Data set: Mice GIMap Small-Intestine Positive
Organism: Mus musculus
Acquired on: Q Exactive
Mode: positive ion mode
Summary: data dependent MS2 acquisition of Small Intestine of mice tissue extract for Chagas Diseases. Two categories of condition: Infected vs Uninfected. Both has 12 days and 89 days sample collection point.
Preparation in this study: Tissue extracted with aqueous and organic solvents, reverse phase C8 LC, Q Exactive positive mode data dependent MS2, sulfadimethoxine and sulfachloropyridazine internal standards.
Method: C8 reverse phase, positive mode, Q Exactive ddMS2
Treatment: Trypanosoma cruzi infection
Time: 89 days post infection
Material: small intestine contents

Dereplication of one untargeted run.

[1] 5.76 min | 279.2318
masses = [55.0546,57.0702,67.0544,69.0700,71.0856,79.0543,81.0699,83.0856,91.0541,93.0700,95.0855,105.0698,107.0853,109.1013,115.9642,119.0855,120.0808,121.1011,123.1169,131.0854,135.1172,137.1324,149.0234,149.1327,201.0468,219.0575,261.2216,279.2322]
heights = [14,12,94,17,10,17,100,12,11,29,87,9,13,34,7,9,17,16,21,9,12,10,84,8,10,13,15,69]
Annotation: Precursor ion composition C18H31O2+; no structure assigned.
Peak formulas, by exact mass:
- 279.2322: C18H31O2+ (precursor)
- 261.2216: C18H29O+ loss of H2O
- 149.1327: C11H17+
- 137.1324: C10H17+
- 135.1172: C10H15+
- 131.0854: C10H11+
- 123.1169: C9H15+
- 121.1011: C9H13+
- 119.0855: C9H11+
- 109.1013: C8H13+
- 107.0853: C8H11+
- 105.0698: C8H9+
- 95.0855: C7H11+
- 93.0700: C7H9+
- 91.0541: C7H7+
- 83.0856: C6H11+
- 81.0699: C6H9+
- 79.0543: C6H7+
- 71.0856: C5H11+
- 69.0700: C5H9+
- 67.0544: C5H7+
- 57.0702: C4H9+
- 55.0546: C4H7+

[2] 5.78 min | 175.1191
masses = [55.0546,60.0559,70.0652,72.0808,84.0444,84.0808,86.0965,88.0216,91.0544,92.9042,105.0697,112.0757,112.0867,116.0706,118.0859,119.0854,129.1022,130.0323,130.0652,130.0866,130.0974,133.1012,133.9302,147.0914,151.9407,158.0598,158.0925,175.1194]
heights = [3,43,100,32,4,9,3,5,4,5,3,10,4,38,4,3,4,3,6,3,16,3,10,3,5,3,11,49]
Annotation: C6H15N4O2+; most likely C6H14N4O2 as [M+H]+. No structure assigned. Class: Carboxylic acids and derivatives. Estimated probability 0.88.
Peak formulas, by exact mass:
- 175.1194: C6H15N4O2+ (precursor)
- 158.0925: C6H12N3O2+ loss of NH3
- 130.0974: C5H12N3O+ loss of CH3NO
- 118.0859: C5H12NO2+ loss of CH3N3
- 116.0706: C5H10NO2+ loss of CH5N3
- 112.0867: C5H10N3+ loss of CH5NO2
- 84.0808: C5H10N+ loss of CH5N3O2
- 72.0808: C4H10N+
- 70.0652: C4H8N+
Ranked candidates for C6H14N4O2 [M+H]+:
- 0.40 Arginine, NC(N)=NCCCC(N)C(=O)O
- 0.60 not listed

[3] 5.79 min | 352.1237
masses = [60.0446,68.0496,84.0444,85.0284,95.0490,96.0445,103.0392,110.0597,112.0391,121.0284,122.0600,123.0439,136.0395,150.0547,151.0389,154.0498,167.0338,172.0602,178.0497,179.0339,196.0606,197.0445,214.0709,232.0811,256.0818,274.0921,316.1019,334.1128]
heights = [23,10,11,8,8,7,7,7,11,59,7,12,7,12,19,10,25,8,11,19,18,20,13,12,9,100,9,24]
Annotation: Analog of Aceneuramic acid (CC(=O)NC(C(O)CC(=O)C(=O)O)C(O)C(O)C(O)CO); mass difference +42.0106, +C2H2O. Likely C13H21NO10, observed as [M+H]+. Reads as an acetyl group added.
Peak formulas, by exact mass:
- 334.1128: C13H20NO9+ loss of H2O
- 316.1019: C13H18NO8+ loss of 2 H2O
- 274.0921: C11H16NO7+ loss of C2H6O3
- 256.0818: C11H14NO6+ loss of C2H8O4
- 232.0811: C9H14NO6+
- 214.0709: C9H12NO5+
- 179.0339: C9H7O4+
- 178.0497: C9H8NO3+
- 172.0602: C7H10NO4+
- 167.0338: C8H7O4+
- 154.0498: C7H8NO3+
- 151.0389: C8H7O3+
- 150.0547: C8H8NO2+
- 136.0395: C7H6NO2+
- 123.0439: C7H7O2+
- 122.0600: C7H8NO+
- 121.0284: C7H5O2+
- 112.0391: C5H6NO2+
- 110.0597: C6H8NO+
- 103.0392: C4H7O3+
- 96.0445: C5H6NO+
- 95.0490: C6H7O+
- 85.0284: C4H5O2+
- 84.0444: C4H6NO+
- 68.0496: C4H6N+
- 60.0446: C2H6NO+

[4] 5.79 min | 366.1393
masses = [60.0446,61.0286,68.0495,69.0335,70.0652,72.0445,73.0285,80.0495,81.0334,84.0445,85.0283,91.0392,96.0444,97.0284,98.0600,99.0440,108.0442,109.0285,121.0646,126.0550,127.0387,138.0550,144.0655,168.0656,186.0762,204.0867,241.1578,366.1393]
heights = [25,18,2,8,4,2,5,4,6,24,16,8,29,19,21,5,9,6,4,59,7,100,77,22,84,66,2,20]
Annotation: The ion is C14H24NO10+. Class: Organooxygen compounds. Estimated probability 1.00.
Peak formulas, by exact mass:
- 366.1393: C14H24NO10+ (precursor)
- 204.0867: C8H14NO5+
- 186.0762: C8H12NO4+
- 168.0656: C8H10NO3+
- 144.0655: C6H10NO3+
- 138.0550: C7H8NO2+
- 127.0387: C6H7O3+
- 126.0550: C6H8NO2+
- 121.0646: C8H9O+
- 109.0285: C6H5O2+
- 108.0442: C6H6NO+
- 99.0440: C5H7O2+
- 98.0600: C5H8NO+
- 97.0284: C5H5O2+
- 96.0444: C5H6NO+
- 91.0392: C3H7O3+
- 85.0283: C4H5O2+
- 84.0445: C4H6NO+
- 81.0334: C5H5O+
- 73.0285: C3H5O2+
- 70.0652: C4H8N+
- 69.0335: C4H5O+
- 61.0286: C2H5O2+
- 60.0446: C2H6NO+

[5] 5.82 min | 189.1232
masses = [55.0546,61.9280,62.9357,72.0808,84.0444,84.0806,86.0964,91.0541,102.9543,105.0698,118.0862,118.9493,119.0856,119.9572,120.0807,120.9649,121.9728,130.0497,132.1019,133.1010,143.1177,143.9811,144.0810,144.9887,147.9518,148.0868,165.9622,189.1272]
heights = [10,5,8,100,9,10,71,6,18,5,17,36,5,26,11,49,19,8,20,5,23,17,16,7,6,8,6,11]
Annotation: C8H17N2O3+; most likely C8H16N2O3 as [M+H]+. No structure assigned. Estimated probability 0.95.
Peak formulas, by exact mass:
- 143.1177: C7H15N2O+ loss of CH2O2
- 132.1019: C6H14NO2+ loss of C2H3NO
- 130.0497: C5H8NO3+ loss of C3H9N
- 118.0862: C5H12NO2+ loss of C3H5NO
- 91.0541: C7H7+ loss of CH10N2O3
- 86.0964: C5H12N+
- 84.0806: C5H10N+
- 84.0444: C4H6NO+
- 72.0808: C4H10N+
- 55.0546: C4H7+

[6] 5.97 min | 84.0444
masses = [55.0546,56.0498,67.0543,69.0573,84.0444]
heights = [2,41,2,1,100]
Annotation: The ion is C4H6NO+. Possibly formed in the source. Estimated probability 0.99.
Peak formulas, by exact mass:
- 84.0444: C4H6NO+ (precursor)
- 56.0498: C3H6N+ loss of CO

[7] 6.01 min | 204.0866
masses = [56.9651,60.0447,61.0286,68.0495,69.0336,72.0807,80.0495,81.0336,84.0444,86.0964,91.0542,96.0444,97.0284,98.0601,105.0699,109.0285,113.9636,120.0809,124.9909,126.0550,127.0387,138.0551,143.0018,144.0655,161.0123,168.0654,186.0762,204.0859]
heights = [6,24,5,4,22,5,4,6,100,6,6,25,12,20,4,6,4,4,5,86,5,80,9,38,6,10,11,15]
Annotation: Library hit: N-acetylglucosamine; C8H15NO6; [M+H-H2O]+; CC(O)=NC1C(O)OC(CO)C(O)C1O. Alternative with the same formula: N-Acetyl-D-Mannosamine (CC(=O)NC(C=O)C(O)C(O)C(O)CO).
Peak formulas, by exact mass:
- 204.0859: C8H14NO5+ (precursor)
- 186.0762: C8H12NO4+ loss of H2O
- 168.0654: C8H10NO3+ loss of 2 H2O
- 144.0655: C6H10NO3+ loss of C2H4O2
- 138.0551: C7H8NO2+ loss of CH6O3
- 127.0387: C6H7O3+ loss of C2H7NO2
- 126.0550: C6H8NO2+ loss of C2H6O3
- 109.0285: C6H5O2+ loss of C2H9NO3
- 98.0601: C5H8NO+
- 97.0284: C5H5O2+
- 96.0444: C5H6NO+
- 86.0964: C5H12N+
- 84.0444: C4H6NO+
- 81.0336: C5H5O+
- 80.0495: C5H6N+
- 69.0336: C4H5O+
- 68.0495: C4H6N+
- 61.0286: C2H5O2+
- 60.0447: C2H6NO+

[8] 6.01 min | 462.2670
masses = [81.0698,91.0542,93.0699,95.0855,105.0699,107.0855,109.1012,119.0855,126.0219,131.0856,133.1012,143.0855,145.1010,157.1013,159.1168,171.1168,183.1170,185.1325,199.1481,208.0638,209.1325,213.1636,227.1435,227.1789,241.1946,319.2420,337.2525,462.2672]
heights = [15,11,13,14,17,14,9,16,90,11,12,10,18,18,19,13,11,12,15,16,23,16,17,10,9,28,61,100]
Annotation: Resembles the [M+H-2H2O]+ spectrum of Taurocholic acid (CC(CCC(=O)NCCS(=O)(=O)O)C1CCC2C3C(O)CC4CC(O)CCC4(C)C3CC(O)C12C, m/z 480.2778); the precursor differs by -H2O. That gives C26H40NO4S+. The formula is firmer than the structure.
Peak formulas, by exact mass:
- 462.2672: C26H40NO4S+ (precursor)
- 337.2525: C24H33O+
- 319.2420: C24H31+
- 241.1946: C18H25+
- 227.1789: C17H23+
- 213.1636: C16H21+
- 209.1325: C16H17+
- 208.0638: C7H14NO4S+
- 199.1481: C15H19+
- 185.1325: C14H17+
- 183.1170: C14H15+
- 171.1168: C13H15+
- 159.1168: C12H15+
- 157.1013: C12H13+
- 145.1010: C11H13+
- 143.0855: C11H11+
- 133.1012: C10H13+
- 131.0856: C10H11+
- 126.0219: C2H8NO3S+
- 119.0855: C9H11+
- 109.1012: C8H13+
- 107.0855: C8H11+
- 105.0699: C8H9+
- 95.0855: C7H11+
- 93.0699: C7H9+
- 91.0542: C7H7+
- 81.0698: C6H9+

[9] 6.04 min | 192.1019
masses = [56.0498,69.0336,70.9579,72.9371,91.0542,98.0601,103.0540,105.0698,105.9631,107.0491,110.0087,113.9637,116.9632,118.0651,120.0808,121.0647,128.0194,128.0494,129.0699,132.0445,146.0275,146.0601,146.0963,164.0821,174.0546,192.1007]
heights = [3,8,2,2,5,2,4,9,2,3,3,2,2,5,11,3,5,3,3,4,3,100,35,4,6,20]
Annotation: The ion is C11H14NO2+. Estimated probability 0.99.
Peak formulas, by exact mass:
- 192.1007: C11H14NO2+ (precursor)
- 146.0963: C10H12N+ loss of CH2O2
- 146.0601: C9H8NO+ loss of C2H6O
- 132.0445: C8H6NO+ loss of C3H8O
- 120.0808: C8H10N+ loss of C3H4O2
- 118.0651: C8H8N+ loss of C3H6O2
- 105.0698: C8H9+ loss of C3H5NO2
- 91.0542: C7H7+
- 69.0336: C4H5O+

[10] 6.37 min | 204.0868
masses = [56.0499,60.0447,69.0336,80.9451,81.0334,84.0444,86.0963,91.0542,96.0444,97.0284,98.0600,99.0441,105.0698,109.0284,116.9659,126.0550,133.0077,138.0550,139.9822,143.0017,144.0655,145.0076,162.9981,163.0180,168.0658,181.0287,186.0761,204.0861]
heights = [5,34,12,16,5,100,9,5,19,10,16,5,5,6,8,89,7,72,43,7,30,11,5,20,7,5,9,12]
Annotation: The ion is C8H14NO5+. Class: Organooxygen compounds. Estimated probability 1.00.
Peak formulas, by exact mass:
- 204.0861: C8H14NO5+ (precursor)
- 186.0761: C8H12NO4+ loss of H2O
- 168.0658: C8H10NO3+ loss of 2 H2O
- 144.0655: C6H10NO3+ loss of C2H4O2
- 138.0550: C7H8NO2+ loss of CH6O3
- 126.0550: C6H8NO2+ loss of C2H6O3
- 109.0284: C6H5O2+ loss of C2H9NO3
- 99.0441: C5H7O2+
- 98.0600: C5H8NO+
- 97.0284: C5H5O2+
- 96.0444: C5H6NO+
- 91.0542: C7H7+
- 86.0963: C5H12N+
- 84.0444: C4H6NO+
- 81.0334: C5H5O+
- 69.0336: C4H5O+
- 60.0447: C2H6NO+
- 56.0499: C3H6N+

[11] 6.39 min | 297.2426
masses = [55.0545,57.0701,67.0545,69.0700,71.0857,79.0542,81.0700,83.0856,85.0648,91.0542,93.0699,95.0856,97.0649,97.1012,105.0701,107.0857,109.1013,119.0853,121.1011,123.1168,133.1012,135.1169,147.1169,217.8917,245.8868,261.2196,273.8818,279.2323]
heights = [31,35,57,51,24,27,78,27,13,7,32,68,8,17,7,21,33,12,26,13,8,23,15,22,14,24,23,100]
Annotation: The ion is C18H33O3+. Estimated probability 1.00.
Peak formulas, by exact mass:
- 279.2323: C18H31O2+ loss of H2O
- 147.1169: C11H15+
- 135.1169: C10H15+
- 133.1012: C10H13+
- 123.1168: C9H15+
- 121.1011: C9H13+
- 119.0853: C9H11+
- 109.1013: C8H13+
- 107.0857: C8H11+
- 105.0701: C8H9+
- 97.1012: C7H13+
- 97.0649: C6H9O+
- 95.0856: C7H11+
- 93.0699: C7H9+
- 91.0542: C7H7+
- 85.0648: C5H9O+
- 83.0856: C6H11+
- 81.0700: C6H9+
- 79.0542: C6H7+
- 71.0857: C5H11+
- 69.0700: C5H9+
- 67.0545: C5H7+
- 57.0701: C4H9+
- 55.0545: C4H7+

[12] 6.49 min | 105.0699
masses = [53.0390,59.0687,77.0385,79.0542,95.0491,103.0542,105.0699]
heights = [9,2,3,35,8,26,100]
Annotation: The ion is C8H9+. Estimated probability 1.00.
Peak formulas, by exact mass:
- 105.0699: C8H9+ (precursor)
- 79.0542: C6H7+ loss of C2H2
- 77.0385: C6H5+ loss of C2H4
- 53.0390: C4H5+ loss of C4H4

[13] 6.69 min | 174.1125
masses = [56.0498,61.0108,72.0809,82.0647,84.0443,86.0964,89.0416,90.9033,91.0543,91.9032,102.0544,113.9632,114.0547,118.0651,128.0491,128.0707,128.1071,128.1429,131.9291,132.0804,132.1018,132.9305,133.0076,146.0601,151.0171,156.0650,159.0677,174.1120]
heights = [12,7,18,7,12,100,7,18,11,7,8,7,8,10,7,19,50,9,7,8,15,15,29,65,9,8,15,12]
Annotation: C8H16NO3+; most likely C8H15NO3 as [M+H]+. No structure assigned. Estimated probability 0.96.
Peak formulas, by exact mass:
- 174.1120: C8H16NO3+ (precursor)
- 132.1018: C6H14NO2+ loss of C2H2O
- 128.1071: C7H14NO+ loss of CH2O2
- 128.0707: C6H10NO2+ loss of C2H6O
- 114.0547: C5H8NO2+ loss of C3H8O
- 102.0544: C4H8NO2+ loss of C4H8O
- 91.0543: C7H7+ loss of CH9NO3
- 86.0964: C5H12N+ loss of C3H4O3
- 84.0443: C4H6NO+ loss of C4H10O2
- 82.0647: C5H8N+ loss of C3H8O3
- 72.0809: C4H10N+
- 56.0498: C3H6N+
Ranked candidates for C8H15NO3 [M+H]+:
- 0.42 N-acetyl-l-leucine, CC(=O)NC(CC(C)C)C(=O)O
- 0.25 N-Acetyl-allo-isoleucine, CCC(C)C(NC(C)=O)C(=O)O
- 0.05 N-acetyl-d-norleucine, CCCCC(NC(C)=O)C(=O)O
- 0.28 not listed

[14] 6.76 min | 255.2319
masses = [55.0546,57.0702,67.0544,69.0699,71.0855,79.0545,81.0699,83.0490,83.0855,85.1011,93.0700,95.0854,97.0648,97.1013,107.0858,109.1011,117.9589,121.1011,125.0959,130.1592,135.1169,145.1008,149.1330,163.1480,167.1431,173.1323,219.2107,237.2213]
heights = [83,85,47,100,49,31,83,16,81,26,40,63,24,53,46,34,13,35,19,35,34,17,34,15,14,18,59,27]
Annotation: The ion is C16H31O2+. Class: Fatty Acyls. Estimated probability 1.00.
Peak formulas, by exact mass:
- 237.2213: C16H29O+ loss of H2O
- 219.2107: C16H27+ loss of 2 H2O
- 167.1431: C11H19O+ loss of C5H12O
- 135.1169: C10H15+
- 125.0959: C8H13O+
- 121.1011: C9H13+
- 109.1011: C8H13+
- 107.0858: C8H11+
- 97.1013: C7H13+
- 97.0648: C6H9O+
- 95.0854: C7H11+
- 93.0700: C7H9+
- 85.1011: C6H13+
- 83.0855: C6H11+
- 83.0490: C5H7O+
- 81.0699: C6H9+
- 79.0545: C6H7+
- 71.0855: C5H11+
- 69.0699: C5H9+
- 67.0544: C5H7+
- 57.0702: C4H9+
- 55.0546: C4H7+

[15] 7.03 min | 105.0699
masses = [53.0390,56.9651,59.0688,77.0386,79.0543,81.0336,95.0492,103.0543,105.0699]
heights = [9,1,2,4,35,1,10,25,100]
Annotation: The ion is C8H9+. Estimated probability 1.00.
Peak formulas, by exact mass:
- 105.0699: C8H9+ (precursor)
- 79.0543: C6H7+ loss of C2H2
- 77.0386: C6H5+ loss of C2H4
- 53.0390: C4H5+ loss of C4H4

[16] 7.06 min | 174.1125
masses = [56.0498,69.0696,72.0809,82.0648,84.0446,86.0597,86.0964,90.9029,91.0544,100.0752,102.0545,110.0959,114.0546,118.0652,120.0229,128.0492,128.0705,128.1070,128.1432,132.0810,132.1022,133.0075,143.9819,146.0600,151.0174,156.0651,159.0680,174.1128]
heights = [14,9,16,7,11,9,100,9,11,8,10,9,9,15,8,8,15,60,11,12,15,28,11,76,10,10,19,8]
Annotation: C8H16NO3+; most likely C8H15NO3 as [M+H]+. No structure assigned. Estimated probability 0.96.
Peak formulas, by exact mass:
- 174.1128: C8H16NO3+ (precursor)
- 132.1022: C6H14NO2+ loss of C2H2O
- 128.1070: C7H14NO+ loss of CH2O2
- 128.0705: C6H10NO2+ loss of C2H6O
- 114.0546: C5H8NO2+ loss of C3H8O
- 110.0959: C7H12N+ loss of CH2O2 + H2O
- 102.0545: C4H8NO2+ loss of C4H8O
- 100.0752: C5H10NO+ loss of C3H6O2
- 91.0544: C7H7+ loss of CH9NO3
- 86.0964: C5H12N+ loss of C3H4O3
- 86.0597: C4H8NO+ loss of C4H8O2
- 84.0446: C4H6NO+ loss of C4H10O2
- 82.0648: C5H8N+ loss of C3H8O3
- 72.0809: C4H10N+
- 69.0696: C5H9+
- 56.0498: C3H6N+
Ranked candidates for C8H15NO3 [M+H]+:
- 0.42 N-acetyl-l-leucine, CC(=O)NC(CC(C)C)C(=O)O
- 0.25 N-Acetyl-allo-isoleucine, CCC(C)C(NC(C)=O)C(=O)O
- 0.05 N-acetyl-d-norleucine, CCCCC(NC(C)=O)C(=O)O
- 0.28 not listed

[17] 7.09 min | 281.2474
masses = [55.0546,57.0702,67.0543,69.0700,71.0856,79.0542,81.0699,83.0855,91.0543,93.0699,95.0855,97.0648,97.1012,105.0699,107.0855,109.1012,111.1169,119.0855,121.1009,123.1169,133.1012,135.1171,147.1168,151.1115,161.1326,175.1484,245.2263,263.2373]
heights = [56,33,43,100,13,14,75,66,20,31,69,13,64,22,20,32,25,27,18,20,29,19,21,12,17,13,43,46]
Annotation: The ion is C18H33O2+. Class: Fatty Acyls. Estimated probability 1.00.
Peak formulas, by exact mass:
- 263.2373: C18H31O+ loss of H2O
- 245.2263: C18H29+ loss of 2 H2O
- 151.1115: C10H15O+
- 147.1168: C11H15+
- 135.1171: C10H15+
- 133.1012: C10H13+
- 123.1169: C9H15+
- 121.1009: C9H13+
- 119.0855: C9H11+
- 111.1169: C8H15+
- 109.1012: C8H13+
- 107.0855: C8H11+
- 105.0699: C8H9+
- 97.1012: C7H13+
- 97.0648: C6H9O+
- 95.0855: C7H11+
- 93.0699: C7H9+
- 91.0543: C7H7+
- 83.0855: C6H11+
- 81.0699: C6H9+
- 79.0542: C6H7+
- 71.0856: C5H11+
- 69.0700: C5H9+
- 67.0543: C5H7+
- 57.0702: C4H9+
- 55.0546: C4H7+

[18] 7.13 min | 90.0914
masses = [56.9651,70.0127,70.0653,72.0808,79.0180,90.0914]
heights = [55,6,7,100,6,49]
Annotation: C4H12NO+; most likely C4H11NO as [M+H]+. No structure assigned. Class: Organonitrogen compounds. Estimated probability 1.00.
Peak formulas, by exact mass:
- 90.0914: C4H12NO+ (precursor)
- 72.0808: C4H10N+ loss of H2O
Ranked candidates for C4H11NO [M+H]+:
- 0.50 Dimethylethanolamine, CN(C)CCO
- 0.50 not listed

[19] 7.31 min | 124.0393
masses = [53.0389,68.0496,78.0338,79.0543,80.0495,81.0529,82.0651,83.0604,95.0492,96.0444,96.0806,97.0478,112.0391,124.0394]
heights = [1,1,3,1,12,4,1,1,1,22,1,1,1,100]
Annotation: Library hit: nicotinic acid; C6H5NO2; [M+H]+; OC(=O)c1cccnc1. Could also be Isonicotinic acid (O=C(O)c1ccncc1). Class: Organoheterocyclic compounds > Pyridines and derivatives.
Peak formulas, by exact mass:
- 124.0394: C6H6NO2+ (precursor)
- 96.0444: C5H6NO+ loss of CO
- 80.0495: C5H6N+ loss of CO2
- 78.0338: C5H4N+ loss of CH2O2
- 68.0496: C4H6N+ loss of C2O2
- 53.0389: C4H5+ loss of C2HNO2

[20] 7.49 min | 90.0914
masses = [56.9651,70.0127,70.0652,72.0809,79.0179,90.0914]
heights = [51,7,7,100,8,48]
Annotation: C4H12NO+; most likely C4H11NO as [M+H]+. No structure assigned. Class: Organonitrogen compounds. Estimated probability 1.00.
Peak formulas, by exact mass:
- 90.0914: C4H12NO+ (precursor)
- 72.0809: C4H10N+ loss of H2O
Ranked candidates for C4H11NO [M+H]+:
- 0.50 Dimethylethanolamine, CN(C)CCO
- 0.50 not listed
